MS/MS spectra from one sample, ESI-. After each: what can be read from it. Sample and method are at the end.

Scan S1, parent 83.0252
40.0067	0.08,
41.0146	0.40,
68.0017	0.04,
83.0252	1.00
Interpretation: C3H3N2O-; most likely C3H4N2O as [M-H]-. No structure assigned. Estimated probability 0.99. RT = 7.9 min Energy setting: 77.
Ranked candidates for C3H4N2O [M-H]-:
- N-cyanoacetamide, CC(=O)NC#N (0.43)
- not listed (0.57)
Peaks:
- 68.0017: C2N2O-•
- 83.0252: precursor

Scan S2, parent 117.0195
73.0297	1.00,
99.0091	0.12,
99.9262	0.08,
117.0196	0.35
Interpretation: C4H5O4-; most likely C4H6O4 as [M-H]-. No structure assigned. Estimated probability 0.97. RT = 7.7 min Energy setting: 77.
Ranked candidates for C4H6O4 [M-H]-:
- Succinic acid, O=C(O)CCC(=O)O (0.37)
- not listed (0.63)
Peaks:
- 73.0297: C3H5O2- loss of CO2
- 99.0091: C4H3O3- loss of H2O
- 117.0196: precursor

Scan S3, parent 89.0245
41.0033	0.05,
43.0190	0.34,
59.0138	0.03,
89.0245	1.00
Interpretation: The ion is C3H5O3-. Estimated probability 1.00. RT = 7.9 min Energy setting: 77.
Peaks:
- 41.0033: C2HO- loss of CH4O2
- 43.0190: C2H3O- loss of CH2O2
- 59.0138: C2H3O2- loss of CH2O
- 89.0245: precursor

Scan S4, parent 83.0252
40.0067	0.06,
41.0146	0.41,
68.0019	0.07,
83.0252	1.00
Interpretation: C3H3N2O-; most likely C3H4N2O as [M-H]-. No structure assigned. Estimated probability 0.99. RT = 7.6 min Energy setting: 77.
Ranked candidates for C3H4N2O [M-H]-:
- N-cyanoacetamide, CC(=O)NC#N (0.43)
- not listed (0.57)
Peaks:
- 68.0019: C2N2O-•
- 83.0252: precursor

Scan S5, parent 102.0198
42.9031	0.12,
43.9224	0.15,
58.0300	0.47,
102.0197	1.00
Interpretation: C3H4NO3-; most likely C3H5NO3 as [M-H]-. No structure assigned. Estimated probability 0.98. RT = 7.6 min Energy setting: 77.
Ranked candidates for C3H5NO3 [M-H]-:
- N-formylglycine, O=CNCC(=O)O (0.36)
- 3-amino-3-oxopropanoic acid, NC(=O)CC(=O)O (0.18)
- not listed (0.46)
Peaks:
- 58.0300: C2H4NO- loss of CO2
- 102.0197: precursor

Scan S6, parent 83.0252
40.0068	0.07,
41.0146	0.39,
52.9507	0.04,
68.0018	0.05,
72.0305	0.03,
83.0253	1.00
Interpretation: C3H3N2O-; most likely C3H4N2O as [M-H]-. No structure assigned. Estimated probability 0.98. RT = 7.7 min Energy setting: 77.
Ranked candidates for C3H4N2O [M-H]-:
- N-cyanoacetamide, CC(=O)NC#N (0.43)
- not listed (0.57)
Peaks:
- 68.0018: C2N2O-•
- 83.0253: precursor

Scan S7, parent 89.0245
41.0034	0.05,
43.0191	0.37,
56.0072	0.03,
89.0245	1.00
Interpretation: The ion is C3H5O3-. Estimated probability 1.00. RT = 7.7 min Energy setting: 77.
Peaks:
- 41.0034: C2HO- loss of CH4O2
- 43.0191: C2H3O- loss of CH2O2
- 89.0245: precursor

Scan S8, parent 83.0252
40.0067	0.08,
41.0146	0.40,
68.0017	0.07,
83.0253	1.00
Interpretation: C3H3N2O-; most likely C3H4N2O as [M-H]-. No structure assigned. Estimated probability 0.99. RT = 8.0 min Energy setting: 77.
Ranked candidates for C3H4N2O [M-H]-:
- N-cyanoacetamide, CC(=O)NC#N (0.43)
- not listed (0.57)
Peaks:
- 68.0017: C2N2O-•
- 83.0253: precursor

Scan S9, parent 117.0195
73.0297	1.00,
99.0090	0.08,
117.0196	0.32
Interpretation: C4H5O4-; most likely C4H6O4 as [M-H]-. No structure assigned. Estimated probability 0.96. RT = 7.6 min Energy setting: 77.
Ranked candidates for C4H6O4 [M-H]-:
- Succinic acid, O=C(O)CCC(=O)O (0.36)
- not listed (0.64)
Peaks:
- 73.0297: C3H5O2- loss of CO2
- 99.0090: C4H3O3- loss of H2O
- 117.0196: precursor

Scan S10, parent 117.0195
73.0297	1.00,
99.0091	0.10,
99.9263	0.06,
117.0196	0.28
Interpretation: C4H5O4-; most likely C4H6O4 as [M-H]-. No structure assigned. Estimated probability 0.96. RT = 7.8 min Energy setting: 77.
Ranked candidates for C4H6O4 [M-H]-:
- Succinic acid, O=C(O)CCC(=O)O (0.37)
- not listed (0.63)
Peaks:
- 73.0297: C3H5O2- loss of CO2
- 99.0091: C4H3O3- loss of H2O
- 117.0196: precursor

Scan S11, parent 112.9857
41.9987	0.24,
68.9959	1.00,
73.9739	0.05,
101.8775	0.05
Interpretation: C2F3O2-; most likely C2HF3O2 as [M-H]-. No structure assigned. Class: Carboxylic acids and derivatives. Estimated probability 0.98. RT = 7.8 min Energy setting: 77.
Ranked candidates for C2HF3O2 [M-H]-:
- Trifluoroacetic acid, O=C(O)C(F)(F)F (0.49)
- 2,2-difluoro-2-hydroxyacetyl fluoride, O=C(F)C(O)(F)F (0.11)
- difluoromethyl carbonofluoridate, O=C(F)OC(F)F (0.05)
- not listed (0.35)
Peaks:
- 68.9959: CF3- loss of CO2

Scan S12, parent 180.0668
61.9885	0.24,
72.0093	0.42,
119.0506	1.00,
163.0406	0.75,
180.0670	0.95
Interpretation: The ion is C9H10NO3-. Class: Carboxylic acids and derivatives. Estimated probability 1.00. RT = 7.6 min Energy setting: 77.
Peaks:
- 72.0093: C2H2NO2-
- 119.0506: C8H7O- loss of CH3NO2
- 163.0406: C9H7O3- loss of NH3
- 180.0670: precursor

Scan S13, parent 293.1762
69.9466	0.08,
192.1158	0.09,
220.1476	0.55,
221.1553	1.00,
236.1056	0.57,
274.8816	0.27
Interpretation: Formula only (level 4): ion C17H25O4-; adduct uncertain. RT = 7.8 min Energy setting: 77.
Peaks:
- 220.1476: C14H20O2-•
- 221.1553: C14H21O2- loss of C3H4O2
- 236.1056: C13H16O4-•

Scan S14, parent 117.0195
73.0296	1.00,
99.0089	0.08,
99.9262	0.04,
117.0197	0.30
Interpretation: C4H5O4-; most likely C4H6O4 as [M-H]-. No structure assigned. Estimated probability 0.96. RT = 8.0 min Energy setting: 77.
Ranked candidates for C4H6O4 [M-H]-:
- Succinic acid, O=C(O)CCC(=O)O (0.37)
- not listed (0.63)
Peaks:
- 73.0296: C3H5O2- loss of CO2
- 99.0089: C4H3O3- loss of H2O
- 117.0197: precursor

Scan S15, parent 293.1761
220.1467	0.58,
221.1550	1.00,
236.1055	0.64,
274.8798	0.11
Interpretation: C17H25O4-; most likely C17H26O4 as [M-H]-. No structure assigned. Estimated probability 0.97. RT = 7.9 min Energy setting: 77.
Ranked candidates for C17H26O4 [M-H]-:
- CC(C)(C)C1=CC(O)(CCC(=O)O)C=C(C(C)(C)C)C1=O (0.36)
- CCOC(=O)C1=CC(O)(C(C)(C)C)C(=O)C(C(C)(C)C)=C1 (0.04)
- (3,5-ditert-butyl-4-hydroxyphenyl) 3-hydroxypropanoate, CC(C)(C)c1cc(OC(=O)CCO)cc(C(C)(C)C)c1O (0.04)
- not listed (0.56)
Peaks:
- 220.1467: C14H20O2-•
- 221.1550: C14H21O2- loss of C3H4O2
- 236.1055: C13H16O4-•

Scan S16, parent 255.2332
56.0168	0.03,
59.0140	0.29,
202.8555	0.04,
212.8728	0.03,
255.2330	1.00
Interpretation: The ion is C16H31O2-. Estimated probability 0.98. RT = 8.0 min Energy setting: 77.
Ranked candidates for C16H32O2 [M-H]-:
- tetradecan-2-yl acetate, CCCCCCCCCCCCC(C)OC(C)=O (0.14)
- Tetradecyl acetate, CCCCCCCCCCCCCCOC(C)=O (0.07)
- tetradecan-6-yl acetate, CCCCCCCCC(CCCCC)OC(C)=O (0.06)
- tetradecan-7-yl acetate, CCCCCCCC(CCCCCC)OC(C)=O (0.05)
- not listed (0.68)
Peaks:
- 59.0140: C2H3O2-
- 255.2330: precursor

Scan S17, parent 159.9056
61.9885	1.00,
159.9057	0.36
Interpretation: Not annotated. RT = 7.4 min Energy setting: 77.

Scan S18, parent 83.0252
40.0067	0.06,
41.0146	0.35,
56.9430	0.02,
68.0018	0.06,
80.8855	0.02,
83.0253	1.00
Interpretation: C3H3N2O-; most likely C3H4N2O as [M-H]-. No structure assigned. Estimated probability 0.99. RT = 7.8 min Energy setting: 77.
Ranked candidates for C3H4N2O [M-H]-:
- N-cyanoacetamide, CC(=O)NC#N (0.43)
- not listed (0.57)
Peaks:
- 68.0018: C2N2O-•
- 83.0253: precursor

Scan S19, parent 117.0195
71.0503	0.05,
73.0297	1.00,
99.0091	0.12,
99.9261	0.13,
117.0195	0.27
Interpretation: The ion is C4H5O4-. Estimated probability 1.00. RT = 7.7 min Energy setting: 77.
Peaks:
- 73.0297: C3H5O2- loss of CO2
- 99.0091: C4H3O3- loss of H2O
- 117.0195: precursor

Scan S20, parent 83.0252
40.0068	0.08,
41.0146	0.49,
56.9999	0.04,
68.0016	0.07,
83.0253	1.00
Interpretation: C3H3N2O-; most likely C3H4N2O as [M-H]-. No structure assigned. Estimated probability 0.99. RT = 7.7 min Energy setting: 77.
Ranked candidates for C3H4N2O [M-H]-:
- N-cyanoacetamide, CC(=O)NC#N (0.43)
- not listed (0.57)
Peaks:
- 68.0016: C2N2O-•
- 83.0253: precursor

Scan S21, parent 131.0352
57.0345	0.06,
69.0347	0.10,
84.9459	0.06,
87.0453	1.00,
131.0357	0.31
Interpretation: C5H7O4-; most likely C5H8O4 as [M-H]-. No structure assigned. Estimated probability 0.98. RT = 7.9 min Energy setting: 77.
Ranked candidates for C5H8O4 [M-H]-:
- 2-hydroxy-2-methyl-3-oxobutanoic acid, CC(=O)C(C)(O)C(=O)O (0.30)
- Methylsuccinic acid, CC(CC(=O)O)C(=O)O (0.07)
- not listed (0.63)
Peaks:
- 57.0345: C3H5O- loss of C2H2O3
- 69.0347: C4H5O- loss of CH2O3
- 87.0453: C4H7O2- loss of CO2
- 131.0357: precursor

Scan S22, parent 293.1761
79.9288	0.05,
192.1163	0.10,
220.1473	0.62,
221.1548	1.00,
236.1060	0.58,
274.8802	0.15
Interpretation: Level 4: C17H25O4-. RT = 7.7 min Energy setting: 77.
Peaks:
- 220.1473: C14H20O2-•
- 221.1548: C14H21O2- loss of C3H4O2
- 236.1060: C13H16O4-•

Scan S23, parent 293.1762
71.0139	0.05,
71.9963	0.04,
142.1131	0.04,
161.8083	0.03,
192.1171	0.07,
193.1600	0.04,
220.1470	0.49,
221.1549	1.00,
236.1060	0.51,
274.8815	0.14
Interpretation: No annotation. RT = 7.6 min Energy setting: 77.

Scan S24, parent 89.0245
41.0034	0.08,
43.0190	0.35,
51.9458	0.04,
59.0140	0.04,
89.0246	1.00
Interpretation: The ion is C3H5O3-. Estimated probability 1.00. RT = 7.8 min Energy setting: 77.
Peaks:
- 41.0034: C2HO- loss of CH4O2
- 43.0190: C2H3O- loss of CH2O2
- 59.0140: C2H3O2- loss of CH2O
- 89.0246: precursor

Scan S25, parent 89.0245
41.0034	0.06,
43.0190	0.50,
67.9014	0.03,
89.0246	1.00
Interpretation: The ion is C3H5O3-. Estimated probability 1.00. RT = 8.0 min Energy setting: 77.
Peaks:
- 41.0034: C2HO- loss of CH4O2
- 43.0190: C2H3O- loss of CH2O2
- 89.0246: precursor

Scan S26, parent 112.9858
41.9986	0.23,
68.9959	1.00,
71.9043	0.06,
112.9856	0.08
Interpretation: C2F3O2-; most likely C2HF3O2 as [M-H]-. No structure assigned. Class: Carboxylic acids and derivatives. Estimated probability 0.99. RT = 8.0 min Energy setting: 77.
Ranked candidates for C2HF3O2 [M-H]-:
- Trifluoroacetic acid, O=C(O)C(F)(F)F (0.49)
- 2,2-difluoro-2-hydroxyacetyl fluoride, O=C(F)C(O)(F)F (0.11)
- difluoromethyl carbonofluoridate, O=C(F)OC(F)F (0.05)
- not listed (0.35)
Peaks:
- 68.9959: CF3- loss of CO2
- 112.9856: precursor

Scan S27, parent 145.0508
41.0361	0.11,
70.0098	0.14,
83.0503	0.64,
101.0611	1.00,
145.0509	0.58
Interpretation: The ion is C6H9O4-. Estimated probability 1.00. RT = 7.9 min Energy setting: 77.
Peaks:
- 83.0503: C5H7O- loss of CH2O3
- 101.0611: C5H9O2- loss of CO2
- 145.0509: precursor

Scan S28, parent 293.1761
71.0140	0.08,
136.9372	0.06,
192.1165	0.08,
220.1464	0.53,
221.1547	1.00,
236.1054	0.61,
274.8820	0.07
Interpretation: Unknown. RT = 7.7 min Energy setting: 77.

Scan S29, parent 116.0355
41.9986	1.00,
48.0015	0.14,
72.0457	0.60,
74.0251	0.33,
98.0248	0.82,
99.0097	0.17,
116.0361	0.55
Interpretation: The ion is C4H6NO3-. Estimated probability 1.00. RT = 7.9 min Energy setting: 77.
Peaks:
- 41.9986: CNO- loss of C3H6O2
- 72.0457: C3H6NO- loss of CO2
- 74.0251: C2H4NO2- loss of C2H2O
- 98.0248: C4H4NO2- loss of H2O
- 99.0097: C4H3O3- loss of NH3
- 116.0361: precursor

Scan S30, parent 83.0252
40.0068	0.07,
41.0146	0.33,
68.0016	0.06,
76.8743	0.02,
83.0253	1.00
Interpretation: C3H3N2O-; most likely C3H4N2O as [M-H]-. No structure assigned. Estimated probability 0.99. RT = 8.0 min Energy setting: 77.
Ranked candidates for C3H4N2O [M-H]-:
- N-cyanoacetamide, CC(=O)NC#N (0.43)
- not listed (0.57)
Peaks:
- 68.0016: C2N2O-•
- 83.0253: precursor

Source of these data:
Organism or sample type: Escherichia coli
Mass spectrometer: Thermo Orbitrap Exploris 240
Preparation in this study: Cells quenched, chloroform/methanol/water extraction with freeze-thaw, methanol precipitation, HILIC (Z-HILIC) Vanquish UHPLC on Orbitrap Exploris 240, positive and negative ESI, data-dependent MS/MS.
Sample: strain: clinical isolate; treatment: untreated growth control; material: bacterial cell pellet; time: 0 h
Study: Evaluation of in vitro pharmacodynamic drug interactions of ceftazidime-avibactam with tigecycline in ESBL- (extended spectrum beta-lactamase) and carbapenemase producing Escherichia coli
